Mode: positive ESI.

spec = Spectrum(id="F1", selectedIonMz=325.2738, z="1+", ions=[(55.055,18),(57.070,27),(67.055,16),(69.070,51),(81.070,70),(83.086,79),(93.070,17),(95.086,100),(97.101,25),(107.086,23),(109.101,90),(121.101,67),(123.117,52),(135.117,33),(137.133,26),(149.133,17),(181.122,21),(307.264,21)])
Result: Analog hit: FA 18:2 | [M+H]+ | delta +44.0262 | +C2H4O. Ion C20H37O3+, neutral C20H36O3. Treat the relationship as a lead only. Elutes at 4.4 min.
Peak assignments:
  307.264: C20H35O2+ loss of H2O
  181.122: C11H17O2+
  149.133: C11H17+
  137.133: C10H17+
  123.117: C9H15+
  109.101: C8H13+
  107.086: C8H11+
  97.101: C7H13+
  95.086: C7H11+
  93.070: C7H9+
  83.086: C6H11+
  81.070: C6H9+
  69.070: C5H9+
  67.055: C5H7+
  57.070: C4H9+

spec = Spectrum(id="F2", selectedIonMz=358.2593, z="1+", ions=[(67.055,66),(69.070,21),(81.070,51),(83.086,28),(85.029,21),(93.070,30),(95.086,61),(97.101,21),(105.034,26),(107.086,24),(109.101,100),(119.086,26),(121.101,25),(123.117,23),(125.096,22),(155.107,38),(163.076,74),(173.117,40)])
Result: Tentative composition C19H36NO5+. (p = 0.85). Elutes at 4.4 min.
Peak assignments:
  173.117: C9H17O3+
  163.076: C10H11O2+
  155.107: C9H15O2+
  125.096: C8H13O+
  123.117: C9H15+
  119.086: C9H11+
  109.101: C8H13+
  107.086: C8H11+
  105.034: C7H5O+
  97.101: C7H13+
  95.086: C7H11+
  93.070: C7H9+
  85.029: C4H5O2+
  83.086: C6H11+
  81.070: C6H9+
  69.070: C5H9+
  67.055: C5H7+

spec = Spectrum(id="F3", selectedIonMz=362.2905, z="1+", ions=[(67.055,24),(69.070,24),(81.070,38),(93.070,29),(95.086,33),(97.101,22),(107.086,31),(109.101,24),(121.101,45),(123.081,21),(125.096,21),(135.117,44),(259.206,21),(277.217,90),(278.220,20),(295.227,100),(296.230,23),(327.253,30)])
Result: Ion C19H40NO5+, likely [M+NH4]+ of C19H36O5; structure open. Likely class: Fatty Acyls. (p = 0.99). Elutes at 4.5 min.
Peak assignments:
  327.253: C19H35O4+ loss of H2O + NH3
  295.227: C18H31O3+ loss of CH9NO2
  277.217: C18H29O2+ loss of CH11NO3
  259.206: C18H27O+
  125.096: C8H13O+
  123.081: C8H11O+
  109.101: C8H13+
  107.086: C8H11+
  97.101: C7H13+
  95.086: C7H11+
  93.070: C7H9+
  81.070: C6H9+
  69.070: C5H9+
  67.055: C5H7+

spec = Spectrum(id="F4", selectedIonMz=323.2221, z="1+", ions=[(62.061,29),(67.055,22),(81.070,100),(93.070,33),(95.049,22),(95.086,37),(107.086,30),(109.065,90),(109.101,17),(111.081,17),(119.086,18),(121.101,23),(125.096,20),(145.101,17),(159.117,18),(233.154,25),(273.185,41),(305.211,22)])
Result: Ion formula C19H31O4+; adduct and structure open. (p = 1.00). Elutes at 4.5 min.
Peak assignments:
  305.211: C19H29O3+ loss of H2O
  273.185: C18H25O2+ loss of CH6O2
  233.154: C15H21O2+ loss of C4H10O2
  159.117: C12H15+
  145.101: C11H13+
  125.096: C8H13O+
  119.086: C9H11+
  111.081: C7H11O+
  109.101: C8H13+
  109.065: C7H9O+
  107.086: C8H11+
  95.086: C7H11+
  95.049: C6H7O+
  93.070: C7H9+
  81.070: C6H9+
  67.055: C5H7+

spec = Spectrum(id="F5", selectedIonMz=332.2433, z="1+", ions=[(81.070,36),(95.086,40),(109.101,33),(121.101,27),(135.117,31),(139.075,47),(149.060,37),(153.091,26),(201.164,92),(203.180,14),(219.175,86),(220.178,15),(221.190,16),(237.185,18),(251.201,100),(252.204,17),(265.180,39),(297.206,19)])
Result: Ion formula C17H34NO5+; adduct and structure open. (p = 1.00). Elutes at 4.5 min.
Peak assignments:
  297.206: C17H29O4+ loss of H2O + NH3
  265.180: C16H25O3+ loss of CH9NO2
  251.201: C16H27O2+ loss of CH7NO3
  237.185: C15H25O2+ loss of C2H9NO3
  221.190: C15H25O+
  219.175: C15H23O+
  203.180: C15H23+
  201.164: C15H21+
  153.091: C9H13O2+
  149.060: C9H9O2+
  139.075: C8H11O2+
  109.101: C8H13+
  95.086: C7H11+
  81.070: C6H9+

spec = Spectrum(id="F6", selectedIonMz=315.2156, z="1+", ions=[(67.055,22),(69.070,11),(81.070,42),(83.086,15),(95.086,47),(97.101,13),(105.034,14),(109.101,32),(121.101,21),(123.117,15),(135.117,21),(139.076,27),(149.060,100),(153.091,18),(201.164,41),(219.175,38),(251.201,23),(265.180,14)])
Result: Ion C17H31O5+, likely [M+H]+ of C17H30O5; structure open. (p = 0.94). Elutes at 4.5 min.
Peak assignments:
  265.180: C16H25O3+ loss of CH6O2
  251.201: C16H27O2+ loss of CH2O2 + H2O
  219.175: C15H23O+ loss of C2H8O4
  201.164: C15H21+
  153.091: C9H13O2+
  149.060: C9H9O2+
  139.076: C8H11O2+
  123.117: C9H15+
  109.101: C8H13+
  105.034: C7H5O+
  97.101: C7H13+
  95.086: C7H11+
  83.086: C6H11+
  81.070: C6H9+
  69.070: C5H9+
  67.055: C5H7+

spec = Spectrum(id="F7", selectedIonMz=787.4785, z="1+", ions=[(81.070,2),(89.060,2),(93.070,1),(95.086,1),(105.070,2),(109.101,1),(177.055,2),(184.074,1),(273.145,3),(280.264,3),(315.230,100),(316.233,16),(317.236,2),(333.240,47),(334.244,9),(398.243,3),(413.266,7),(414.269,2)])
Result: No annotation. Elutes at 4.6 min.

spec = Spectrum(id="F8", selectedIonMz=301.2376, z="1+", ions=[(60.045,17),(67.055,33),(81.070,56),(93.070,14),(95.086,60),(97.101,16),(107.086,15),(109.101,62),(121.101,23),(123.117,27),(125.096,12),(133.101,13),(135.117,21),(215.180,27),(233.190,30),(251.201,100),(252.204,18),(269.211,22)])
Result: Ion C17H33O4+, likely [M+H]+ of C17H32O4; structure open. Likely class: Fatty Acyls. (p = 0.99). Elutes at 4.6 min.
Peak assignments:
  269.211: C16H29O3+ loss of CH4O
  251.201: C16H27O2+ loss of CH6O2
  233.190: C16H25O+ loss of CH8O3
  215.180: C16H23+ loss of CH10O4
  125.096: C8H13O+
  123.117: C9H15+
  109.101: C8H13+
  107.086: C8H11+
  97.101: C7H13+
  95.086: C7H11+
  93.070: C7H9+
  81.070: C6H9+
  67.055: C5H7+
Candidates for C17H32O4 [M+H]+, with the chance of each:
  methyl 16-hydroxy-9-oxohexadecanoate, COC(=O)CCCCCCCC(=O)CCCCCCCO: 0.49
  methyl 16-hydroxy-8-oxohexadecanoate, COC(=O)CCCCCCC(=O)CCCCCCCCO: 0.05
  other: 0.46

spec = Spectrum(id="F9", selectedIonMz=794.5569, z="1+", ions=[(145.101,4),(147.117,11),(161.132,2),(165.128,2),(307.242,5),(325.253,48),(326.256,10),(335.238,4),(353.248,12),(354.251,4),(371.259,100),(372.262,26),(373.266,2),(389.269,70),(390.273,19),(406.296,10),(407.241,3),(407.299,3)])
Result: Ion formula C48H76NO8+; adduct and structure open. This ion alone may not settle the call. (p = 0.90). Elutes at 4.6 min.
Peak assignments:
  406.296: C24H40NO4+
  389.269: C24H37O4+
  371.259: C24H35O3+
  353.248: C24H33O2+
  335.238: C24H31O+
  325.253: C23H33O+
  307.242: C23H31+
  147.117: C11H15+
  145.101: C11H13+

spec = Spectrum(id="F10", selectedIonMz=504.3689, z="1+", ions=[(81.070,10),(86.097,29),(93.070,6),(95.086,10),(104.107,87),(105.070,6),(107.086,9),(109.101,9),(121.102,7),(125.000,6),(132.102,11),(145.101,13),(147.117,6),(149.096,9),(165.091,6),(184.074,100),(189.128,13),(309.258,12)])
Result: The ion is best explained as C30H50NO5+. Elutes at 4.7 min.
Peak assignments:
  309.258: C23H33+
  189.128: C13H17O+
  184.074: C9H12O4+•
  165.091: C10H13O2+
  149.096: C10H13O+
  147.117: C11H15+
  145.101: C11H13+
  132.102: C6H14NO2+
  109.101: C8H13+
  107.086: C8H11+
  105.070: C8H9+
  104.107: C5H14NO+
  95.086: C7H11+
  93.070: C7H9+
  86.097: C5H12N+
  81.070: C6H9+

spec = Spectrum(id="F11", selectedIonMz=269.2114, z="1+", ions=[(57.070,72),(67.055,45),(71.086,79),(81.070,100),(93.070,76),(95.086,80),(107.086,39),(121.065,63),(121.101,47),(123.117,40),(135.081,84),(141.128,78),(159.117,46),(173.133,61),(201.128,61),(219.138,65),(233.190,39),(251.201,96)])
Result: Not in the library, but it fragments like Protolichesterinic acid (C=C1C(=O)OC(CCCCCCCCCCCCC)C1C(=O)O) offset by -56.0262 = -C3H4O. So [M+H]+ of C16H28O3. Treat the relationship as a lead only. Elutes at 4.7 min.
Peak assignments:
  251.201: C16H27O2+ loss of H2O
  233.190: C16H25O+ loss of 2 H2O
  173.133: C13H17+ loss of C3H12O3
  135.081: C9H11O+
  121.065: C8H9O+
  107.086: C8H11+
  95.086: C7H11+
  93.070: C7H9+
  81.070: C6H9+
  71.086: C5H11+
  67.055: C5H7+
  57.070: C4H9+

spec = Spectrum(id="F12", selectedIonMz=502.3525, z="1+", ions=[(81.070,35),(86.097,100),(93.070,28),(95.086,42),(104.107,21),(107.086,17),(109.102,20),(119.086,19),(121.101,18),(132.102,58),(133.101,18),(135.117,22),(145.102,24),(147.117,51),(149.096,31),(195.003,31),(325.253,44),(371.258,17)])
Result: Ion C30H48NO5+, likely [M+H]+ of C30H47NO5; structure open. (p = 0.82). Elutes at 4.8 min.
Peak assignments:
  371.258: C24H35O3+
  325.253: C23H33O+
  149.096: C10H13O+
  147.117: C11H15+
  145.102: C11H13+
  132.102: C6H14NO2+
  119.086: C9H11+
  109.102: C8H13+
  107.086: C8H11+
  104.107: C5H14NO+
  95.086: C7H11+
  93.070: C7H9+
  86.097: C5H12N+
  81.070: C6H9+

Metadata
Organism or sample type: Mus musculus
MS platform: Q Exactive
Material: feces
Method: C18 positive mode DDA Q Exactive
Title: Maternal Infant Mouse Antibiotics
